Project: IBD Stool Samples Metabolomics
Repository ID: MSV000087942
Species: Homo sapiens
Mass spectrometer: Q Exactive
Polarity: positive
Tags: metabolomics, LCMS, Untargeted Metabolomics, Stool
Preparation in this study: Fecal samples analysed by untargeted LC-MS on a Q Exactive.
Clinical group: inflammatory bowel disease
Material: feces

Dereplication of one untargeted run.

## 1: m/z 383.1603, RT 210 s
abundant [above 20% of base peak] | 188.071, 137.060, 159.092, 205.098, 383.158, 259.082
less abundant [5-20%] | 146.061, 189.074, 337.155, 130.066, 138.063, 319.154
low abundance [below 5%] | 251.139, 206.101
Ion C21H23N2O5+, likely [M+H]+ of C21H22N2O5; structure open.
Peaks: 383.158 C21H23N2O5+ (precursor); 337.155 C20H21N2O3+ (loss of CH2O2); 251.139 C13H19N2O3+ (loss of C8H4O2); 205.098 C11H13N2O2+ (loss of C10H10O3); 188.071 C11H10NO2+ (loss of C10H13NO3); 159.092 C10H11N2+; 146.061 C9H8NO+; 137.060 C8H9O2+; 130.066 C9H8N+
Ranked candidates for C21H22N2O5 [M+H]+: COc1ccc(CCC(=O)NC(Cc2c[nH]c3ccccc23)C(=O)O)cc1O 0.17; COc1cc(CCC(=O)NC(Cc2c[nH]c3ccccc23)C(=O)O)ccc1O (in silico) 0.13; something else 0.70

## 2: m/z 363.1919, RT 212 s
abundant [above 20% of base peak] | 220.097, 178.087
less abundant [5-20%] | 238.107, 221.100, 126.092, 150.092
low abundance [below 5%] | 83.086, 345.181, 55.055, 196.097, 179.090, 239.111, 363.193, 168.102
Ion C19H27N2O5+, likely [M+H]+ of C19H26N2O5; structure open.
Peaks: 363.193 C19H27N2O5+ (precursor); 345.181 C19H25N2O4+ (loss of H2O); 238.107 C12H16NO4+ (loss of C7H11NO); 220.097 C12H14NO3+ (loss of C7H13NO2); 178.087 C10H12NO2+ (loss of C9H15NO3); 150.092 C9H12NO+; 126.092 C7H12NO+; 83.086 C6H11+

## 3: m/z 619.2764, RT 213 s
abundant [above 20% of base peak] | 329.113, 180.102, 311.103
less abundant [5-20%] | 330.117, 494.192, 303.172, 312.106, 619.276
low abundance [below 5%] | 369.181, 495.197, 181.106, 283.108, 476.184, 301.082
Ion C33H39N4O8+, likely [M+H]+ of C33H38N4O8; structure open.
Peaks: 619.276 C33H39N4O8+ (precursor); 494.192 C26H28N3O7+ (loss of C7H11NO); 369.181 C21H25N2O4+; 329.113 C17H17N2O5+; 311.103 C17H15N2O4+; 303.172 C17H23N2O3+; 180.102 C10H14NO2+

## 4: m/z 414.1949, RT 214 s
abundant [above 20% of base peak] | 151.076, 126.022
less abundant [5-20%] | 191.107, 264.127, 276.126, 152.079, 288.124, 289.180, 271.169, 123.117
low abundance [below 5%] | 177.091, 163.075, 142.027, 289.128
Ion C20H32NO6S+, likely [M+H]+ of C20H31NO6S; structure open.
Peaks: 289.180 C18H25O3+ (loss of C2H7NO3S); 276.126 C12H22NO4S+ (loss of C8H10O2); 271.169 C18H23O2+ (loss of C2H9NO4S); 264.127 C11H22NO4S+ (loss of C9H10O2); 191.107 C12H15O2+; 177.091 C11H13O2+; 163.075 C10H11O2+; 151.076 C9H11O2+; 126.022 C2H8NO3S+; 123.117 C9H15+
Ranked candidates for C20H31NO6S [M+H]+: Cc1c(O)cc2c(c1C)OC(C)(CCCC(C)C(=O)NCCS(=O)(=O)O)CC2 (in silico) 0.23; something else 0.77

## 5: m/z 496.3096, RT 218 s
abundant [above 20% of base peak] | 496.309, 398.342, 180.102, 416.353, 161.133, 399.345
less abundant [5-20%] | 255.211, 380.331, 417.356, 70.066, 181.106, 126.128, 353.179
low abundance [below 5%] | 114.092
Ion C27H46NO5S+, likely [M+H]+ of C27H45NO5S; structure open. Likely class: Steroids and steroid derivatives.
Peaks: 496.309 C27H46NO5S+ (precursor); 416.353 C27H46NO2+ (loss of SO3); 398.342 C27H44NO+ (loss of H2O4S); 353.179 C19H29O4S+ (loss of C8H17NO); 255.211 C19H27+; 180.102 C10H14NO2+; 161.133 C12H17+; 126.128 C8H16N+; 114.092 C6H12NO+; 70.066 C4H8N+
Ranked candidates for C27H45NO5S [M+H]+: CC1CCC2(NC1)OC1CC3C4CCC5CC(OS(=O)(=O)O)CCC5(C)C4CCC3(C)C1C2C (in silico) 0.19; something else 0.81

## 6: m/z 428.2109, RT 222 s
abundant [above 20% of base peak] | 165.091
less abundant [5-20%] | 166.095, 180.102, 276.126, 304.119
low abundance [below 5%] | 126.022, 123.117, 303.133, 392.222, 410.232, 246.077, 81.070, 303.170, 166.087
The ion is C21H34NO6S+.
Peaks: 276.126 C12H22NO4S+ (loss of C9H12O2); 180.102 C10H14NO2+; 165.091 C10H13O2+; 126.022 C2H8NO3S+; 123.117 C9H15+

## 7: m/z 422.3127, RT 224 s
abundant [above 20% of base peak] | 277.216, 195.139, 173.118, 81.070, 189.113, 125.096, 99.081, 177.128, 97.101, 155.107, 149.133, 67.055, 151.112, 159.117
The ion is C21H44NO7+. Likely class: Fatty Acyls.
Peaks: 277.216 C18H29O2+ (loss of C3H15NO5); 195.139 C12H19O2+; 189.113 C9H17O4+; 177.128 C12H17O+; 173.118 C9H17O3+; 159.117 C12H15+; 155.107 C9H15O2+; 151.112 C10H15O+; 149.133 C11H17+; 125.096 C8H13O+; 99.081 C6H11O+; 97.101 C7H13+; 81.070 C6H9+; 67.055 C5H7+

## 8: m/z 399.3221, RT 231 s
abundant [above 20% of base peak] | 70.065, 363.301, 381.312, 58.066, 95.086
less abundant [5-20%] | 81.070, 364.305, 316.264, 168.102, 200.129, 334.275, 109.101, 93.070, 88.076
Ion C22H43N2O4+, likely [M+H]+ of C22H42N2O4; structure open.
Peaks: 381.312 C22H41N2O3+ (loss of H2O); 363.301 C22H39N2O2+ (loss of 2 H2O); 334.275 C21H36NO2+ (loss of CH7NO2); 316.264 C21H34NO+ (loss of CH9NO3); 200.129 C10H18NO3+ (loss of C12H25NO); 168.102 C9H14NO2+; 109.101 C8H13+; 95.086 C7H11+; 93.070 C7H9+; 88.076 C4H10NO+; 81.070 C6H9+; 70.065 C4H8N+; 58.066 C3H8N+
